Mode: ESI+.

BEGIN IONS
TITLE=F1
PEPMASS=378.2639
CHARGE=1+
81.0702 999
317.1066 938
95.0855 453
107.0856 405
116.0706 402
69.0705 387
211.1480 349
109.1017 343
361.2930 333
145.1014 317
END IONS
The ion is C22H36NO4+. tR 4.4 min.
Assigned peaks: m/z 69.0705 C5H9+ | m/z 81.0702 C6H9+ | m/z 95.0855 C7H11+ | m/z 107.0856 C8H11+ | m/z 109.1017 C8H13+ | m/z 145.1014 C11H13+

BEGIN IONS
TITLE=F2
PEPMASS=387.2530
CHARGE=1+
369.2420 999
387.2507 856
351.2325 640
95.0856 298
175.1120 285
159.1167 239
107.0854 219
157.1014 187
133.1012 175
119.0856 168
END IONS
Formula C24H34O4, ion [M+H]+. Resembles Bufalin (CC12CCC(O)CC1CCC1C2CCC2(C)C(c3ccc(=O)oc3)CCC12O) but not peak for peak; possibly an isomer. tR 4.6 min.
Assigned peaks: m/z 95.0856 C7H11+ | m/z 107.0854 C8H11+ | m/z 119.0856 C9H11+ | m/z 133.1012 C10H13+ | m/z 157.1014 C12H13+ | m/z 159.1167 C12H15+ | m/z 351.2325 C24H31O2+ (loss of 2 H2O) | m/z 369.2420 C24H33O3+ (loss of H2O) | m/z 387.2507 C24H35O4+ (precursor)

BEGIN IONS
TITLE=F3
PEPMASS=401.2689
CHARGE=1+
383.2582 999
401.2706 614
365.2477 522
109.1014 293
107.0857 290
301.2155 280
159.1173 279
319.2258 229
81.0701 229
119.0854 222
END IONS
The ion is C25H37O4+. tR 4.7 min.
Assigned peaks: m/z 81.0701 C6H9+ | m/z 107.0857 C8H11+ | m/z 109.1014 C8H13+ | m/z 119.0854 C9H11+ | m/z 159.1173 C12H15+ | m/z 301.2155 C20H29O2+ | m/z 319.2258 C20H31O3+ (loss of C5H6O) | m/z 365.2477 C25H33O2+ (loss of 2 H2O) | m/z 383.2582 C25H35O3+ (loss of H2O) | m/z 401.2706 C25H37O4+ (precursor)

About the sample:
Organism: Rattus norvegicus
Instrument: Q Exactive
Preparation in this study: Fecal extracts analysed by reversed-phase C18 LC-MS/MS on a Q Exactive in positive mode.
Treatment: prebiotic diet
Setting: chronic disruption of rhythms
Material: feces
Data set: ONR Primary - Rat - fecal
MassIVE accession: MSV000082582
